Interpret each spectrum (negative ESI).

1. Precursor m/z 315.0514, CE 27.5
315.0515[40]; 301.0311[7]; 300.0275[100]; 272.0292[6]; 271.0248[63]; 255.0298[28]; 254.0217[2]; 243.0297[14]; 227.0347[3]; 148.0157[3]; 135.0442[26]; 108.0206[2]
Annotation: C16H12O7, seen as [M-H]-. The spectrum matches 3-O-methylquercetin, COc1c(-c2ccc(O)c(O)c2)oc2cc(O)cc(O)c2c1=O (MSI level 2).
Assigned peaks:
227.0347 C13H7O4- (C3H4O3 lost)
243.0297 C13H7O5- (C3H4O2 lost)
300.0275 C15H8O7-•
315.0515 C16H11O7- precursor

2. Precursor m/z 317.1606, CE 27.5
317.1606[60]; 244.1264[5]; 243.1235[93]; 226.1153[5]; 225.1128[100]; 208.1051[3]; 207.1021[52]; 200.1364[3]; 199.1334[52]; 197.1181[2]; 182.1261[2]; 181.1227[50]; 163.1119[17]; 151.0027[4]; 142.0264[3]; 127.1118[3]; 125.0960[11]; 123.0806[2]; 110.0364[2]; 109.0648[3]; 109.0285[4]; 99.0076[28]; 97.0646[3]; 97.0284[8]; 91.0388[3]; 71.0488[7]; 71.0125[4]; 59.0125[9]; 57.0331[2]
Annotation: Ion formula C15H25O7-; adduct and structure open. Estimated probability 1.00.
Assigned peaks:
181.1227 C11H17O2-
199.1334 C11H19O3-
207.1021 C12H15O3-
225.1128 C12H17O4- (C3H8O3 lost)
243.1235 C12H19O5- (C3H6O2 lost)
317.1606 C15H25O7- precursor

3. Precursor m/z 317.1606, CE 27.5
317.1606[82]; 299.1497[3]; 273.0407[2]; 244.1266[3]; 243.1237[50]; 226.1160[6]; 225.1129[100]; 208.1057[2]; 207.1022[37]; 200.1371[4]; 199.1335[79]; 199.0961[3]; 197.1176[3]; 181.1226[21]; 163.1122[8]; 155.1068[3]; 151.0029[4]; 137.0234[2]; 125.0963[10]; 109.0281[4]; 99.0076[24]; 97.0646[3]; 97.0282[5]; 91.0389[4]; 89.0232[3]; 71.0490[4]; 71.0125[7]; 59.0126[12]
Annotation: Ion formula C15H25O7-; adduct and structure open. Estimated probability 1.00.
Assigned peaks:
163.1122 C11H15O-
181.1226 C11H17O2-
199.1335 C11H19O3-
207.1022 C12H15O3-
225.1129 C12H17O4- (C3H8O3 lost)
243.1237 C12H19O5- (C3H6O2 lost)
317.1606 C15H25O7- precursor

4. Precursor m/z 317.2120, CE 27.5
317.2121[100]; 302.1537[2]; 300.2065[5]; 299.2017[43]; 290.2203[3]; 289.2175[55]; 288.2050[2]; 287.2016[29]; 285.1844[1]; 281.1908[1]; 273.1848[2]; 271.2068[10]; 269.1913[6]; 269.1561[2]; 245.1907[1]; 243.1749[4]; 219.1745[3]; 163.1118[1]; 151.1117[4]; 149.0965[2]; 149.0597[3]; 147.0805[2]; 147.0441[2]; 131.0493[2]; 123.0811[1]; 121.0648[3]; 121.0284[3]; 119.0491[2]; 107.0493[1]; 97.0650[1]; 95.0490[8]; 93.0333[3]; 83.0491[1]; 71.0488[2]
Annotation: Ion formula C20H29O3-; adduct and structure open. Estimated probability 1.00.
Assigned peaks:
243.1749 C17H23O- (C3H6O2 lost)
269.1913 C19H25O- (CH4O2 lost)
271.2068 C19H27O- (CH2O2 lost)
287.2016 C19H27O2- (CH2O lost)
289.2175 C19H29O2- (CO lost)
299.2017 C20H27O2- (H2O lost)
317.2121 C20H29O3- precursor

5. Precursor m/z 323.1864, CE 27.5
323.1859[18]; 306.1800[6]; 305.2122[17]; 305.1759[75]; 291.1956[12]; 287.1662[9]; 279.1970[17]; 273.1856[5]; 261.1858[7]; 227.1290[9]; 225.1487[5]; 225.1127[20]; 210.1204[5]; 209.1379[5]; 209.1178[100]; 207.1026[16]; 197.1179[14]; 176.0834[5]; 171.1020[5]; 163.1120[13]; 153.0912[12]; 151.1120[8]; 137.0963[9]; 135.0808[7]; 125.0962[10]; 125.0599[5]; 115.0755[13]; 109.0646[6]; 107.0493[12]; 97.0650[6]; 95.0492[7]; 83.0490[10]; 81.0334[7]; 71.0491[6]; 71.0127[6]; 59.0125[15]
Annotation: C18H27O5-; most likely C18H28O5 as [M-H]-. No structure assigned. Estimated probability 0.98.
Assigned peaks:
97.0650 C6H9O-
107.0493 C7H7O-
135.0808 C9H11O-
151.1120 C10H15O-
153.0912 C9H13O2-
171.1020 C9H15O3-
197.1179 C11H17O3-
207.1026 C12H15O3-
209.1178 C12H17O3-
225.1127 C12H17O4- (C6H10O lost)
227.1290 C12H19O4- (C6H8O lost)
261.1858 C17H25O2- (CH2O3 lost)
279.1970 C17H27O3- (CO2 lost)
287.1662 C18H23O3- (2 H2O lost)
305.1759 C18H25O4- (H2O lost)
323.1859 C18H27O5- precursor

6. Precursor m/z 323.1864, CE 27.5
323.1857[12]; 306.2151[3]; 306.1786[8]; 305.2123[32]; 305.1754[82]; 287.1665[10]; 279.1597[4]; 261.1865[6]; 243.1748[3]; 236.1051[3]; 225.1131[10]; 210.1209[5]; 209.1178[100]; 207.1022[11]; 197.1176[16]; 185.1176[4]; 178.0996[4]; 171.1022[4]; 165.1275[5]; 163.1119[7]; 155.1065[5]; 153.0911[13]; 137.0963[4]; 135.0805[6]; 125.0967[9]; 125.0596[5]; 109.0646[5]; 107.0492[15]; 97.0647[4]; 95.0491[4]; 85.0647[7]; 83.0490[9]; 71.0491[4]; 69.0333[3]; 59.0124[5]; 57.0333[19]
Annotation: C18H27O5-; most likely C18H28O5 as [M-H]-. No structure assigned. Estimated probability 0.98.
Assigned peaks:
125.0967 C8H13O-
185.1176 C10H17O3-
197.1176 C11H17O3-
207.1022 C12H15O3-
209.1178 C12H17O3-
225.1131 C12H17O4- (C6H10O lost)
261.1865 C17H25O2- (CH2O3 lost)
279.1597 C16H23O4- (C2H4O lost)
305.1754 C18H25O4- (H2O lost)
323.1857 C18H27O5- precursor
Candidates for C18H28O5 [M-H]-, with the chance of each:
CCC=CCC1(O)C(=O)C=CC1(O)CCCCCCCC(=O)O (in silico) (0.13)
other (0.87)

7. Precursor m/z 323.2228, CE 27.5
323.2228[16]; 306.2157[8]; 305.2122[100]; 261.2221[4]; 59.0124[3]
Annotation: C19H31O4-; most likely C19H32O4 as [M-H]-. No structure assigned. Estimated probability 0.98.
Assigned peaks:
305.2122 C19H29O3- (H2O lost)
323.2228 C19H31O4- precursor

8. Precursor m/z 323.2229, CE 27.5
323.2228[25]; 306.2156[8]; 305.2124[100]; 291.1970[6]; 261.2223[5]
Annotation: C19H31O4-; most likely C19H32O4 as [M-H]-. No structure assigned. Estimated probability 0.98.
Assigned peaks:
261.2223 C18H29O- (CH2O3 lost)
291.1970 C18H27O3- (CH4O lost)
305.2124 C19H29O3- (H2O lost)
323.2228 C19H31O4- precursor

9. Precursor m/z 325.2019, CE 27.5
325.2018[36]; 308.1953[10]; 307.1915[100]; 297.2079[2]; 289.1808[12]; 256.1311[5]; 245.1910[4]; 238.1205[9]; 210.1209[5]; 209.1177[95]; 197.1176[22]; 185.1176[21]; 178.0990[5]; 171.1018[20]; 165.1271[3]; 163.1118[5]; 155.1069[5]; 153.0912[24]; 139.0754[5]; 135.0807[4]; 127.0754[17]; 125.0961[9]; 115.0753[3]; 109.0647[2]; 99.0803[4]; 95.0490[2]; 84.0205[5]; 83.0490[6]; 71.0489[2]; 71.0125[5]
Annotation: Ion formula C18H29O5-; adduct and structure open. Estimated probability 1.00.
Assigned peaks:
153.0912 C9H13O2-
155.1069 C9H15O2-
171.1018 C9H15O3-
185.1176 C10H17O3-
197.1176 C11H17O3-
209.1177 C12H17O3-
245.1910 C17H25O- (CH4O4 lost)
289.1808 C18H25O3- (2 H2O lost)
307.1915 C18H27O4- (H2O lost)
325.2018 C18H29O5- precursor

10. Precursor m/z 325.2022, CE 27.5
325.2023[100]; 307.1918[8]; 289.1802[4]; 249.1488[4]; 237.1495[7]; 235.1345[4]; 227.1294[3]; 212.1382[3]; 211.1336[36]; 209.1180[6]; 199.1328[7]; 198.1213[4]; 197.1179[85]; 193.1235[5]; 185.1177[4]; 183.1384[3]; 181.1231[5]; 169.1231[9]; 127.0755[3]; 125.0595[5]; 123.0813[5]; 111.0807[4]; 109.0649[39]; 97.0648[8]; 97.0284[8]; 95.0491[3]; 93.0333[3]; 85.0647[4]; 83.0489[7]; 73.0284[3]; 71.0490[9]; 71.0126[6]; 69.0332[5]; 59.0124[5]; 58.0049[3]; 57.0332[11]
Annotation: Ion formula C18H29O5-; adduct and structure open. Estimated probability 1.00.
Assigned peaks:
111.0807 C7H11O-
123.0813 C8H11O-
169.1231 C10H17O2-
181.1231 C11H17O2-
185.1177 C10H17O3-
193.1235 C12H17O2-
197.1179 C11H17O3-
209.1180 C12H17O3-
211.1336 C12H19O3-
235.1345 C14H19O3- (C4H10O2 lost)
237.1495 C14H21O3- (C4H8O2 lost)
249.1488 C15H21O3- (C3H8O2 lost)
289.1802 C18H25O3- (2 H2O lost)
307.1918 C18H27O4- (H2O lost)
325.2023 C18H29O5- precursor

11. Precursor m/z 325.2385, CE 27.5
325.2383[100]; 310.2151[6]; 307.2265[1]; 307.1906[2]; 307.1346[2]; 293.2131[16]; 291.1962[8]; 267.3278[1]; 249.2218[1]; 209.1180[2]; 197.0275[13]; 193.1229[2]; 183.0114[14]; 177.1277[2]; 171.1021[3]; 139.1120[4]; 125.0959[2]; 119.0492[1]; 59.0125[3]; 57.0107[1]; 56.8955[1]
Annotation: C19H33O4-; most likely C19H34O4 as [M-H]-. No structure assigned. Estimated probability 0.96.
Assigned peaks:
139.1120 C9H15O-
171.1021 C9H15O3-
177.1277 C12H17O-
193.1229 C12H17O2-
209.1180 C12H17O3-
249.2218 C17H29O- (C2H4O3 lost)
291.1962 C18H27O3- (CH6O lost)
293.2131 C18H29O3- (CH4O lost)
310.2151 C18H30O4-•
325.2383 C19H33O4- precursor

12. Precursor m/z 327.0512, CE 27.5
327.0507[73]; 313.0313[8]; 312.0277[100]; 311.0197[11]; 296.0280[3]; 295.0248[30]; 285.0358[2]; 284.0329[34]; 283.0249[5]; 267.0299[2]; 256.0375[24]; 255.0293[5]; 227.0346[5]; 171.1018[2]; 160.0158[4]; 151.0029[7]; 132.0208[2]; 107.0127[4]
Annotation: C17H11O7-; most likely C17H12O7 as [M-H]-. No structure assigned. Estimated probability 0.96.
Assigned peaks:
227.0346 C13H7O4-
256.0375 C14H8O5-•
284.0329 C15H8O6-•
327.0507 C17H11O7- precursor

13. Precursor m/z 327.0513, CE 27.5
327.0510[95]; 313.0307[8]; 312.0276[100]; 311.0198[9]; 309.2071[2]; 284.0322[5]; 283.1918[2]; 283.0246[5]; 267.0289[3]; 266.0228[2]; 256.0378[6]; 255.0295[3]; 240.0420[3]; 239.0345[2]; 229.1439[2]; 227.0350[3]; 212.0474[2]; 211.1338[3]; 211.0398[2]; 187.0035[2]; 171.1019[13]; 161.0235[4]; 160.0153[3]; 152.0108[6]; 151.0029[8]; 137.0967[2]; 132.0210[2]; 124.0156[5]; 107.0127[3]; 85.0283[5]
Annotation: C17H11O7-; most likely C17H12O7 as [M-H]-. No structure assigned. Estimated probability 0.96.

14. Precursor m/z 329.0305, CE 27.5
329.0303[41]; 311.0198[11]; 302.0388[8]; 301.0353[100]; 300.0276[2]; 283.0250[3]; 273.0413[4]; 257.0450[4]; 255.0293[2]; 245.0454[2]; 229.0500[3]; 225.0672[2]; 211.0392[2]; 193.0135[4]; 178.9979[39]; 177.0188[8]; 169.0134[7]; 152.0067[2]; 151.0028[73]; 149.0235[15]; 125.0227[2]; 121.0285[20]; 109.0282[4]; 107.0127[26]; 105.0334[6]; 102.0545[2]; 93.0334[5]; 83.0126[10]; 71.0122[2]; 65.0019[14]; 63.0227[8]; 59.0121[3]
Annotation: C16H9O8-; most likely C16H10O8 as [M-H]-. No structure assigned. Likely class: Flavonoids. Estimated probability 0.96.
Assigned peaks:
177.0188 C9H5O4-
273.0413 C14H9O6- (C2O2 lost)
301.0353 C15H9O7- (CO lost)
329.0303 C16H9O8- precursor
Candidates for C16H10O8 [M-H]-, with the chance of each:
O=Cc1c(O)cc(-c2oc3cc(O)cc(O)c3c(=O)c2O)cc1O (0.08)
O=Cc1c(O)cc2oc(-c3ccc(O)c(O)c3)c(O)c(=O)c2c1O (0.04)
other (0.88)

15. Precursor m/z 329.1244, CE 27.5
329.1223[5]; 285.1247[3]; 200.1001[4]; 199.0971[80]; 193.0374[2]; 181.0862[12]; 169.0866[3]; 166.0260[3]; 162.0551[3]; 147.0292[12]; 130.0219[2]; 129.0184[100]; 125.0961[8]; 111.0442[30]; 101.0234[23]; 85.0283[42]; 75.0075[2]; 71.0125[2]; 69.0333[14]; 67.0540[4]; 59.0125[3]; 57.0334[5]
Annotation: Ion formula C15H21O8-; adduct and structure open. Estimated probability 0.98.
Assigned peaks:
129.0184 C5H5O4-
147.0292 C5H7O5-
181.0862 C10H13O3-
199.0971 C10H15O4-
329.1223 C15H21O8- precursor

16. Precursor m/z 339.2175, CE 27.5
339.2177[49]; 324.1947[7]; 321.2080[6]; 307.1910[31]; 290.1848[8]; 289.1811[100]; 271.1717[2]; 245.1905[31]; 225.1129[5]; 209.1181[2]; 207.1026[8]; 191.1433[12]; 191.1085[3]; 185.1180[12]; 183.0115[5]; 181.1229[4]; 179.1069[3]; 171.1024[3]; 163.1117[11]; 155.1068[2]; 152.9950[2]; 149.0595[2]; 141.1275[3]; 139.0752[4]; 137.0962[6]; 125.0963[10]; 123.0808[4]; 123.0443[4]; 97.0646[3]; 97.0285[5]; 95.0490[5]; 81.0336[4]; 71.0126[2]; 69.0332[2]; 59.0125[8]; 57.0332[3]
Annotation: C19H31O5-; most likely C19H32O5 as [M-H]-. No structure assigned. Likely class: Fatty Acyls. Estimated probability 0.99.
Assigned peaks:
123.0443 C7H7O2-
125.0963 C8H13O-
181.1229 C11H17O2-
185.1180 C10H17O3-
191.1433 C13H19O-
207.1026 C12H15O3-
225.1129 C12H17O4-
245.1905 C17H25O- (C2H6O4 lost)
289.1811 C18H25O3- (CH6O2 lost)
307.1910 C18H27O4- (CH4O lost)
321.2080 C19H29O4- (H2O lost)
339.2177 C19H31O5- precursor
Candidates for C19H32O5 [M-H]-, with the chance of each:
CCCCCC(C=CC1C(O)CC(=O)C1CCCCC(=O)O)OC (0.07)
CCC=CCC(O)C=CC(=O)C(CCCCCCCC(=O)O)OC (in silico) (0.03)
other (0.90)

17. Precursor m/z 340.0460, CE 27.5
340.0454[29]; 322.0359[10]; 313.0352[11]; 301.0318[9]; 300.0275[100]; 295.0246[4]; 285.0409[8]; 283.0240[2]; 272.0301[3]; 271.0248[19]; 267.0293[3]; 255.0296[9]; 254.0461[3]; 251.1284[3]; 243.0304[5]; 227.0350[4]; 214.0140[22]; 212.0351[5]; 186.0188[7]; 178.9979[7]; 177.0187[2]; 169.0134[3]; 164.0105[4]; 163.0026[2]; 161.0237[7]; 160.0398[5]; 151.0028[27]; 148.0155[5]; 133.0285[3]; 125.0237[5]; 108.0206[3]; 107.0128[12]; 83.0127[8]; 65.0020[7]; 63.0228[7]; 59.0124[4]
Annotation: C17H10NO7-; most likely C17H11NO7 as [M-H]-. No structure assigned. Estimated probability 0.99.
Assigned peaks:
160.0398 C9H6NO2-
161.0237 C9H5O3-
227.0350 C13H7O4-
243.0304 C13H7O5- (C4H3NO2 lost)
285.0409 C15H9O6- (C2HNO lost)
300.0275 C15H8O7-•
313.0352 C16H9O7- (HCN lost)
340.0454 C17H10NO7- precursor

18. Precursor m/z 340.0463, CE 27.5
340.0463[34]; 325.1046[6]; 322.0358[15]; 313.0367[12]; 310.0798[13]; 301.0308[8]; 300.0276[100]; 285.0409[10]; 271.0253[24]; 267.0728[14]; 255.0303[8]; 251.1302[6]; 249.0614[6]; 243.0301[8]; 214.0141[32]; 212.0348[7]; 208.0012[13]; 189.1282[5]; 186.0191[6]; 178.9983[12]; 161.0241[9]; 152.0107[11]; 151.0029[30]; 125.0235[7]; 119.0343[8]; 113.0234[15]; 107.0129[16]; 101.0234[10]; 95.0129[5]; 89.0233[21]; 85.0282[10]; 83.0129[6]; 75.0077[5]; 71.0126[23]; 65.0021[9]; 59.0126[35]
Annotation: C17H10NO7-; most likely C17H11NO7 as [M-H]-. No structure assigned. Estimated probability 0.95.
Assigned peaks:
152.0107 C7H4O4-•
161.0241 C9H5O3-
243.0301 C13H7O5- (C4H3NO2 lost)
285.0409 C15H9O6- (C2HNO lost)
300.0276 C15H8O7-•
340.0463 C17H10NO7- precursor

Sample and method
Source given for the study: Albizia julibrissin
MS platform: Q Exactive
Project: Reference metabolome of Albizia julibrissin, several tissues, redundant spectra removed
